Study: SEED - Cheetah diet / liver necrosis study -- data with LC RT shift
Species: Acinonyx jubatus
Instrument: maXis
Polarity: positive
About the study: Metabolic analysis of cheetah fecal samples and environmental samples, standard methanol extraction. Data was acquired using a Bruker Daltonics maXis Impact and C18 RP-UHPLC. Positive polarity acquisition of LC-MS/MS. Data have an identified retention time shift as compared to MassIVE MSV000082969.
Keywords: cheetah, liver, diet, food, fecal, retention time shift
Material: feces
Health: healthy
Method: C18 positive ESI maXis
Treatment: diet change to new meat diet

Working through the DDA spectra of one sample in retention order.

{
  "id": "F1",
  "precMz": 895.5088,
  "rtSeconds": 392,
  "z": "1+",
  "msms": [[103.037,6],[109.028,65,"C6H5O2+"],[110.032,8],[127.039,35,"C6H7O3+"],[139.039,4],[147.116,6,"C11H15+"],[169.049,100,"C8H9O4+"],[170.052,13],[175.060,4],[177.163,4],[187.059,19,"C8H11O5+"],[191.176,4],[203.179,5,"C15H23+"],[211.058,12,"C10H11O5+"],[217.198,5],[219.175,4],[223.058,4],[229.071,62,"C10H13O6+"],[230.073,14],[289.091,58,"C12H17O8+"],[290.095,5],[313.250,4],[421.344,11,"C30H45O+"],[422.350,5],[439.354,18,"C30H47O2+"],[440.364,13,"C30H48O2+•"],[457.370,15],[458.371,6]]
}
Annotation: The ion is C47H75O16+. Class: Prenol lipids. Confidence 0.94.

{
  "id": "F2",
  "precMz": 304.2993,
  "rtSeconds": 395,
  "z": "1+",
  "msms": [[91.054,100,"C7H7+"],[92.060,5],[212.237,84,"C14H30N+ (C7H8 lost)"],[213.240,16],[302.310,6],[304.299,85,"precursor"]]
}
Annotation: [M]+ of C21H38N: Benzododecinium, CCCCCCCCCCCC[N+](C)(C)Cc1ccccc1, or an isomer much like it. Class: Benzene and substituted derivatives. Confidence 0.96.
Chance of each structure for C21H38N [M]+: Benzododecinium, CCCCCCCCCCCC[N+](C)(C)Cc1ccccc1 (96%); other (4%)

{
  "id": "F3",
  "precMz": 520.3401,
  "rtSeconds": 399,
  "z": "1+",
  "msms": [[86.097,4,"C5H12N+"],[104.107,23,"C5H14NO+"],[120.081,2],[124.998,7],[145.100,1],[166.064,2],[166.086,4,"C9H12NO2+"],[184.073,100,"C5H15NO4P+"],[185.076,8],[198.975,2],[201.165,1],[258.113,2],[337.275,2],[339.270,2],[502.325,4,"C26H49NO6P+ (H2O lost)"],[504.343,3],[517.353,1],[520.339,13,"precursor"]]
}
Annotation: lysophosphatidylcholine; LPC 18:2; C26H50NO7P; [M+H]+.

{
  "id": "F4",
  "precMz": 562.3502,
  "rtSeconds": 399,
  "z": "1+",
  "msms": [[188.069,15,"C11H10NO2+"],[397.268,10,"C24H38NaO3+ (C9H11NO2 lost)"],[398.281,4,"C27H37NNa+ (C6H12O5 lost)"],[491.304,3],[544.338,3,"C33H47NNaO4+ (H2O lost)"],[560.326,4],[560.369,5],[562.351,100,"precursor"]]
}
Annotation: [M+Na]+ of C33H49NO5: Phenylalanine conjugated chenodeoxycholic acid, CC(CCC(=O)NC(Cc1ccccc1)C(=O)O)C1CCC2C3C(O)CC4CC(O)CCC4(C)C3CCC12C, or an isomer much like it. Class: Steroids and steroid derivatives. Confidence 0.91.
Chance of each structure for C33H49NO5 [M+Na]+: Phe-DCA, CC(CCC(=O)NC(Cc1ccccc1)C(=O)O)C1CCC2C3CCC4CC(O)CCC4(C)C3CC(O)C12C (22%); CC(CCC(=O)NC(Cc1ccccc1)C(=O)O)C1CCC2C3C(O)CC4CCCCC4(C)C3CC(O)C12C (in silico) (4%); Phenylalanine conjugated chenodeoxycholic acid, CC(CCC(=O)NC(Cc1ccccc1)C(=O)O)C1CCC2C3C(O)CC4CC(O)CCC4(C)C3CCC12C (3%); other (71%)

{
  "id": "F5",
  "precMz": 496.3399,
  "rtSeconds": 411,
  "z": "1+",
  "msms": [[86.097,6,"C5H12N+"],[104.083,2],[104.107,21,"C5H14NO+"],[124.999,9,"C2H6O4P+"],[133.102,2],[135.117,2],[143.106,2],[145.103,2],[149.133,1],[184.073,100,"C5H15NO4P+"],[185.077,7],[189.159,2],[201.164,2],[215.183,2],[239.179,2],[255.211,2],[271.205,2],[301.215,1],[313.275,4],[379.302,4],[380.303,2],[397.314,18],[398.311,8],[419.254,1],[455.310,2],[478.329,4,"C24H49NO6P+ (H2O lost)"],[479.336,2],[496.338,6,"precursor"]]
}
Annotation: LPC 16:0, C24H50NO7P, [M+H]+; lysophosphatidylcholine by its class-specific fragments.

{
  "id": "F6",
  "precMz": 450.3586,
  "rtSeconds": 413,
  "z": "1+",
  "msms": [[81.070,12,"C6H9+"],[85.028,26,"C4H5O2+"],[95.085,14,"C7H11+"],[109.101,16,"C8H13+"],[123.115,4],[125.098,5],[135.116,9,"C10H15+"],[137.132,10,"C10H17+"],[144.101,14,"C7H14NO2+"],[145.105,5],[149.132,6,"C11H17+"],[153.127,5,"C10H17O+"],[165.124,6],[173.991,6],[177.163,5,"C13H21+"],[215.176,5],[227.180,6],[282.279,8,"C18H36NO+ (C9H12O3 lost)"],[353.196,5],[379.297,5,"C27H39O+ (H9NO3 lost)"],[397.310,28,"C27H41O2+ (2 H2O + NH3 lost)"],[398.308,9],[415.317,4,"C27H43O3+ (H2O + NH3 lost)"],[450.359,100,"precursor"]]
}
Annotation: The ion is C27H48NO4+. Confidence 0.95.

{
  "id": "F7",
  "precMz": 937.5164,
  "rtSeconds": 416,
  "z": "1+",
  "msms": [[97.029,2],[109.028,52,"C6H5O2+"],[110.032,6],[127.038,11,"C6H7O3+"],[135.117,2],[139.038,7,"C7H7O3+"],[145.047,1],[169.049,100,"C8H9O4+"],[170.053,10],[171.052,2],[189.163,1],[201.162,1],[211.059,6,"C10H11O5+"],[215.181,1],[219.174,2],[229.069,1],[245.186,1],[263.203,2],[271.081,8,"C12H15O7+"],[272.085,2],[291.231,2],[331.102,20,"C14H19O9+"],[331.260,1],[332.105,5],[421.347,5,"C30H45O+"],[439.359,7],[440.360,2],[457.370,5]]
}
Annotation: The ion is C49H77O17+. Class: Prenol lipids. Confidence 0.94.

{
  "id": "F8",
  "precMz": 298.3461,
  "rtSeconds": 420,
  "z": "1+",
  "msms": [[71.086,1,"C5H11+"],[117.957,1],[147.115,1],[156.175,3,"C10H22N+ (C10H22 lost)"],[158.191,18,"C10H24N+ (C10H20 lost)"],[159.193,3],[186.221,18,"C12H28N+ (C8H16 lost)"],[298.347,100,"precursor"]]
}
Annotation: The ion is C20H44N+. Class: Organonitrogen compounds. Confidence 1.00.

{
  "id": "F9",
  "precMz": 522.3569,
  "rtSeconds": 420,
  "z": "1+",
  "msms": [[104.107,21,"C5H14NO+"],[124.998,9],[184.073,100,"C5H15NO4P+"],[186.078,6],[306.280,7,"C20H36NO+"],[504.350,5],[522.350,11,"precursor"]]
}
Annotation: Level 3: LPC 18:1 | C26H52NO7P | [M+H]+.

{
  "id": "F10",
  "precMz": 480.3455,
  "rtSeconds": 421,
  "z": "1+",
  "msms": [[81.071,5],[86.096,16,"C5H12N+"],[98.985,7],[104.107,64,"C5H14NO+"],[105.112,6],[125.001,29],[165.091,14,"C10H13O2+"],[166.061,10,"C5H13NO3P+"],[181.026,41,"C5H10O5P+"],[184.073,100,"C5H15NO4P+"],[185.077,10],[240.099,36,"C8H19NO5P+"],[241.101,7],[402.194,6],[420.212,20],[480.343,66,"precursor"]]
}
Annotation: Ion C24H51NO6P+, likely [M+H]+ of C24H50NO6P; structure open. Class: Glycerophospholipids. Confidence 0.98.

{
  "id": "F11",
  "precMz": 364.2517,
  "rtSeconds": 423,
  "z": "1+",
  "msms": [[81.071,5],[83.089,7],[93.069,5],[95.085,16,"C7H11+"],[108.011,11,"C2H6NO2S+"],[109.102,11,"C8H13+"],[126.022,100,"C2H8NO3S+"],[128.017,7,"C5H6NOS+"],[137.133,7],[211.147,4],[362.237,4]]
}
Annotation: Neutral formula C18H37NO4S ([M+H]+); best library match Tau-C16:0, SMILES CCCCCCCCCCCCCCCC(=O)NCCS(=O)(=O)O. Branching and double-bond position are not determined by this spectrum. Compound class: Fatty Acyls.

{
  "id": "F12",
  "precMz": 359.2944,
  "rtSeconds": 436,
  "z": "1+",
  "msms": [[81.070,22,"C6H9+"],[93.069,28,"C7H9+"],[95.086,50,"C7H11+"],[107.086,49,"C8H11+"],[109.100,41,"C8H13+"],[119.086,15,"C9H11+"],[121.101,50,"C9H13+"],[123.118,17],[133.101,27,"C10H13+"],[135.080,12,"C9H11O+"],[135.117,100,"C10H15+"],[136.120,15],[147.116,25,"C11H15+"],[149.132,89,"C11H17+"],[151.113,16],[161.133,13],[163.114,13],[163.147,40,"C12H19+ (C12H20O2 lost)"],[177.129,19],[177.163,15,"C13H21+ (C11H18O2 lost)"],[189.163,21,"C14H21+ (C10H18O2 lost)"],[195.137,22,"C12H19O2+ (C12H20 lost)"],[203.181,12],[235.168,11,"C15H23O2+ (C9H16 lost)"],[249.181,12],[263.201,14,"C17H27O2+ (C7H12 lost)"],[323.274,14,"C24H35+ (2 H2O lost)"],[359.295,26,"precursor"]]
}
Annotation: The ion is C24H39O2+. Class: Steroids and steroid derivatives. Confidence 1.00.

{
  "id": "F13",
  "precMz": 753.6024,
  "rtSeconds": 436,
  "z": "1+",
  "msms": [[95.086,3],[135.116,5,"C10H15+"],[149.132,10,"C11H17+"],[151.112,3],[153.092,3],[163.148,8,"C12H19+"],[169.121,3],[177.164,8,"C13H21+"],[181.121,4],[191.179,3],[195.138,14,"C12H19O2+"],[203.178,3],[205.164,3],[209.153,6,"C13H21O2+"],[217.195,4,"C16H25+"],[219.174,3],[223.169,6,"C14H23O2+"],[231.210,3],[235.168,3],[249.185,8,"C16H25O2+"],[263.199,8,"C17H27O2+"],[277.216,4,"C18H29O2+"],[323.275,9],[341.283,15,"C24H37O+"],[342.285,5],[359.294,100,"C24H39O2+"],[360.298,26],[361.303,5]]
}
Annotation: The ion is C48H81O6+. Class: Steroids and steroid derivatives. Confidence 1.00.

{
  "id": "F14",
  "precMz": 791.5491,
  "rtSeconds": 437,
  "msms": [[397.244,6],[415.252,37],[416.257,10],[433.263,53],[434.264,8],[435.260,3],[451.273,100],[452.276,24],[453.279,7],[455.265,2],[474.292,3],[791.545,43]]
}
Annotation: Not annotated.

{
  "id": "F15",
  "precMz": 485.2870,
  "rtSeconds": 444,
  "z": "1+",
  "msms": [[85.098,4],[155.009,14,"C3H8O5P+"],[173.019,5,"C3H10O6P+"],[313.274,100,"C19H37O3+ (C3H9O6P lost)"],[314.278,18],[315.280,4],[449.253,4],[482.366,4]]
}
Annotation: Lipid LPG 16:0 (C22H45O9P, [M+H]+), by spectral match. Belongs to lysophosphatidylglycerol.

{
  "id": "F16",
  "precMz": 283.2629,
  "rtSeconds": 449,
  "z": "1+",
  "msms": [[67.055,10,"C5H7+"],[69.070,39,"C5H9+"],[79.054,20,"C6H7+"],[81.070,38,"C6H9+"],[83.086,52,"C6H11+"],[85.102,13],[91.055,13,"C7H7+ (C11H28O2 lost)"],[93.069,64,"C7H9+ (C11H26O2 lost)"],[95.086,70,"C7H11+ (C11H24O2 lost)"],[97.064,47,"C6H9O+ (C12H26O lost)"],[97.101,36,"C7H13+ (C11H22O2 lost)"],[107.085,62,"C8H11+ (C10H24O2 lost)"],[109.101,41,"C8H13+ (C10H22O2 lost)"],[111.081,27,"C7H11O+ (C11H24O lost)"],[111.116,13,"C8H15+ (C10H20O2 lost)"],[121.101,90,"C9H13+ (C9H22O2 lost)"],[122.103,14],[123.115,12],[125.096,17,"C8H13O+ (C10H22O lost)"],[135.117,100,"C10H15+ (C8H20O2 lost)"],[139.113,17],[149.132,45,"C11H17+ (C7H18O2 lost)"],[153.127,17,"C10H17O+ (C8H18O lost)"],[163.147,20],[167.143,17,"C11H19O+ (C7H16O lost)"],[177.163,21],[191.179,13],[247.241,12,"C18H31+ (2 H2O lost)"]]
}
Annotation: The ion is C18H35O2+. Class: Fatty Acyls. Confidence 1.00.

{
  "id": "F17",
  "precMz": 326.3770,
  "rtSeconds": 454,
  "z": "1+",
  "msms": [[81.068,3],[121.012,3],[184.205,4,"C12H26N+ (C10H22 lost)"],[186.220,22,"C12H28N+ (C10H20 lost)"],[187.222,3],[326.379,100,"precursor"]]
}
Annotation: The ion is C22H48N+. Class: Organonitrogen compounds. Confidence 1.00.

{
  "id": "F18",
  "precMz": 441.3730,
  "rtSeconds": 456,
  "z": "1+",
  "msms": [[95.085,76,"C7H11+"],[107.085,52,"C8H11+"],[109.101,51,"C8H13+"],[111.080,24,"C7H11O+"],[119.085,42,"C9H11+"],[121.101,63,"C9H13+"],[123.116,33,"C9H15+"],[133.101,62,"C10H13+"],[135.117,76,"C10H15+"],[145.101,27,"C11H13+"],[147.116,52,"C11H15+"],[149.132,59,"C11H17+"],[159.117,45,"C12H15+"],[161.132,83,"C12H17+"],[163.148,100,"C12H19+"],[173.132,30,"C13H17+"],[175.148,65,"C13H19+"],[177.163,40,"C13H21+"],[187.148,29,"C14H19+"],[189.163,50,"C14H21+"],[201.163,44,"C15H21+"],[203.179,87,"C15H23+"],[215.179,57,"C16H23+"],[217.194,28,"C16H25+"],[221.189,27,"C15H25O+"],[229.195,67,"C17H25+"],[247.205,34,"C17H27O+ (C13H22O lost)"],[423.362,47,"C30H47O+ (H2O lost)"]]
}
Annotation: [M+H]+, C30H48O2, CC1(C)C=CC2(C)CCC3(C)C(=CCC4C5(C)CCC(O)C(C)(CO)C5CCC43C)C2C1, Soyaspongenol C [level 2]. Belongs to Lipids and lipid-like molecules > Prenol lipids.

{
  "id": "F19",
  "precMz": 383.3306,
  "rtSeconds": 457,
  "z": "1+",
  "msms": [[81.071,10],[93.070,12,"C7H9+"],[95.086,12],[105.070,12,"C8H9+"],[107.086,31,"C8H11+"],[119.085,11,"C9H11+"],[121.102,23,"C9H13+"],[133.103,10],[135.115,17],[147.114,14],[149.132,14,"C11H17+"],[161.133,28,"C12H17+"],[163.148,100,"C12H19+"],[173.132,14,"C13H17+"],[175.148,29,"C13H19+"],[177.162,15,"C13H21+"],[187.148,12,"C14H19+ (C13H24O lost)"],[189.161,15],[201.162,16,"C15H21+ (C12H22O lost)"],[203.177,16],[215.177,21],[227.181,9],[229.195,11,"C17H25+ (C10H18O lost)"],[241.198,10],[269.226,10,"C20H29+ (C7H14O lost)"],[311.272,9,"C23H35+ (C4H8O lost)"],[365.318,22,"C27H41+ (H2O lost)"],[383.329,11,"precursor"]]
}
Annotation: The ion is C27H43O+. Confidence 1.00.

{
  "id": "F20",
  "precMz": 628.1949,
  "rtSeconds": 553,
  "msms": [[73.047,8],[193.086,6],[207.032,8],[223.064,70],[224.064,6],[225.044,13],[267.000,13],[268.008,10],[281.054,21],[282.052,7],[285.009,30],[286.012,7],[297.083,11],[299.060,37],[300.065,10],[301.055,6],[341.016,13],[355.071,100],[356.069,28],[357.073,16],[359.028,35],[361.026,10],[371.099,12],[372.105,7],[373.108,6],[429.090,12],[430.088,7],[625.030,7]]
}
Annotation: No confident match or formula.

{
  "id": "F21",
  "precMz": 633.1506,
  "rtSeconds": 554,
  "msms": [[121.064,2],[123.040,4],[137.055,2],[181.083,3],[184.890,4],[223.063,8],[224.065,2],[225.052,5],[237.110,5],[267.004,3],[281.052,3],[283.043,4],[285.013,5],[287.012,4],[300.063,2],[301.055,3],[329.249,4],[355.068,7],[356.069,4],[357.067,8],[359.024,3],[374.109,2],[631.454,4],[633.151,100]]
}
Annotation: No annotation.

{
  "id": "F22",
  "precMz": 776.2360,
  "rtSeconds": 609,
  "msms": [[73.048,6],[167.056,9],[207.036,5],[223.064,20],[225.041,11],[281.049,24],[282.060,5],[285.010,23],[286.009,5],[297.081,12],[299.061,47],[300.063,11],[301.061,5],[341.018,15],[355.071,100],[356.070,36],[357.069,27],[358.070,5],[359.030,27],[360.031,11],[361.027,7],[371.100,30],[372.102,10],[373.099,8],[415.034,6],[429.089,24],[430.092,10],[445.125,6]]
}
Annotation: Unassigned.
